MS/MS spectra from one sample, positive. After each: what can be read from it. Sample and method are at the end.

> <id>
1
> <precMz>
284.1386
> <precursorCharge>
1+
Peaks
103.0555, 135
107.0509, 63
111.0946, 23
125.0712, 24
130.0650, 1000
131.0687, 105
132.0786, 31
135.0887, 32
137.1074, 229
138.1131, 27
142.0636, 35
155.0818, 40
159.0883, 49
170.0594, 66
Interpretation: Tentative: cyclo(L-Trp-L-Pro) (C16H17N3O2, [M+H]+), O=C1NC(Cc2c[nH]c3ccccc23)C(=O)N2CCCC12, or a close isomer. RT 3.2 min.
Assigned peaks: 103.0555: C8H7+ | 125.0712: C6H9N2O+ | 130.0650: C9H8N+ | 132.0786: C4H10N3O2+ | 155.0818: C7H11N2O2+ | 170.0594: C11H8NO+

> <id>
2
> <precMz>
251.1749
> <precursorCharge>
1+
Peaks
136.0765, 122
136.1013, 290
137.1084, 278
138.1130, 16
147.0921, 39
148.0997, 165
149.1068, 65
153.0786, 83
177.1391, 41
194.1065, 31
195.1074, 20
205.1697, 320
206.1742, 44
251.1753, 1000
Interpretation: C14H23N2O2+; most likely C14H22N2O2 as [M+H]+. No structure assigned. Class: Carboxylic acids and derivatives. RT 3.3 min.
Assigned peaks: 136.0765: C8H10NO+ | 137.1084: C8H13N2+ | 147.0921: C9H11N2+ | 149.1068: C9H13N2+ | 177.1391: C11H17N2+ (C3H6O2 lost) | 205.1697: C13H21N2+ (CH2O2 lost) | 251.1753: C14H23N2O2+ precursor

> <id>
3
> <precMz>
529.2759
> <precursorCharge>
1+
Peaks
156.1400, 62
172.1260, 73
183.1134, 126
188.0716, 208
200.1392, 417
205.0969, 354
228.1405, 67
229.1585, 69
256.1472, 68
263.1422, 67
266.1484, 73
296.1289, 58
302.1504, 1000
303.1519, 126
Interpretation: C26H37N6O6+; most likely C26H36N6O6 as [M+H]+. No structure assigned. RT 3.4 min.
Assigned peaks: 156.1400: C9H18NO+ | 183.1134: C9H15N2O2+ | 188.0716: C11H10NO2+ | 200.1392: C9H18N3O2+ | 205.0969: C11H13N2O2+ | 228.1405: C15H18NO+ | 229.1585: C16H21O+ | 296.1289: C18H18NO3+ | 302.1504: C16H20N3O3+
Candidates for C26H36N6O6 [M+H]+, with the chance of each: CCC(C)C(NC(=O)C(N)CC(N)=O)C(=O)N1CCCC1C(=O)NC(Cc1c[nH]c2ccccc12)C(=O)O (in silico), p=14% | CC(C)CC(NC(=O)C(N)CC(N)=O)C(=O)N1CCCC1C(=O)NC(Cc1c[nH]c2ccccc12)C(=O)O (in silico), p=4% | something else, p=82%

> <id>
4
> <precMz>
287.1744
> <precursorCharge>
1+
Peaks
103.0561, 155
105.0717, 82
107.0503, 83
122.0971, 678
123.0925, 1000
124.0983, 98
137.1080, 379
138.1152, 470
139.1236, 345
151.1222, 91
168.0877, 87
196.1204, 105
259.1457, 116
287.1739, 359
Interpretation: C17H23N2O2+; most likely C17H22N2O2 as [M+H]+. No structure assigned. RT 3.7 min.
Assigned peaks: 107.0503: C7H7O+ | 122.0971: C8H12N+ | 123.0925: C7H11N2+ | 137.1080: C8H13N2+ | 139.1236: C8H15N2+ | 151.1222: C9H15N2+ | 259.1457: C15H19N2O2+ (C2H4 lost) | 287.1739: C17H23N2O2+ precursor

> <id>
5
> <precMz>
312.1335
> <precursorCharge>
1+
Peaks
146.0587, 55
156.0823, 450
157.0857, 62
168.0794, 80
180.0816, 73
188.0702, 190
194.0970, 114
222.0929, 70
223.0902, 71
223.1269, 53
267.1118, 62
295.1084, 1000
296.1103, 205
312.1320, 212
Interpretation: Ion formula C17H18N3O3+; adduct and structure open. RT 3.8 min.
Assigned peaks: 156.0823: C11H10N+ | 180.0816: C13H10N+ | 188.0702: C11H10NO2+ | 194.0970: C14H12N+ | 222.0929: C15H12NO+ (C2H6N2O2 lost) | 267.1118: C16H15N2O2+ (CH3NO lost) | 295.1084: C17H15N2O3+ (NH3 lost) | 312.1320: C17H18N3O3+ precursor

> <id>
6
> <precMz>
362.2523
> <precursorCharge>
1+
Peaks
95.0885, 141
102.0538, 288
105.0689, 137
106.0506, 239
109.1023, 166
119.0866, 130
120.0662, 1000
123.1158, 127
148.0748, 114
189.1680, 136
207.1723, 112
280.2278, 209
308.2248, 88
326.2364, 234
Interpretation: Ion formula C18H36NO6+; adduct and structure open. RT 3.9 min.
Assigned peaks: 102.0538: C4H8NO2+ | 105.0689: C8H9+ | 106.0506: C3H8NO3+ | 109.1023: C8H13+ | 119.0866: C9H11+ | 120.0662: C4H10NO3+ | 123.1158: C9H15+ | 148.0748: C9H10NO+ | 280.2278: C17H30NO2+ (CH6O4 lost) | 308.2248: C18H30NO3+ (3 H2O lost) | 326.2364: C18H32NO4+ (2 H2O lost)
Candidates for C18H35NO6 [M+H]+, with the chance of each: Broussonetine F, O=C(CCCCO)CCCCCCCC(O)C1NC(CO)C(O)C1O, p=14% | Broussonetine E, O=C(CCCO)CCCCCCCCC(O)C1NC(CO)C(O)C1O, p=4% | something else, p=82%

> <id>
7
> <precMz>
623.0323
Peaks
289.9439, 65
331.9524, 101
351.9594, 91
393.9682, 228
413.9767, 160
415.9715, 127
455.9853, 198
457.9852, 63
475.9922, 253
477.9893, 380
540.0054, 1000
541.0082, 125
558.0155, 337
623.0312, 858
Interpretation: No confident match or formula. RT 4.3 min.

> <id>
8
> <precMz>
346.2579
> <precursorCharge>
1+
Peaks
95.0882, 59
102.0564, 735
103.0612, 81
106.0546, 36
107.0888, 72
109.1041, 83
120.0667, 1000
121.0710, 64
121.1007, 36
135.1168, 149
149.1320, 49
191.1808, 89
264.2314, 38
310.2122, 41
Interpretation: C18H36NO5+; most likely C18H35NO5 as [M+H]+. No structure assigned. Class: Carboxylic acids and derivatives. RT 4.6 min.
Assigned peaks: 102.0564: C4H8NO2+ | 120.0667: C4H10NO3+ | 135.1168: C10H15+ | 149.1320: C11H17+

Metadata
Source: Bacillus subtilis
Acquired on: maXis
Strain: EA-CB0015
Genotype: morphotype S
Study: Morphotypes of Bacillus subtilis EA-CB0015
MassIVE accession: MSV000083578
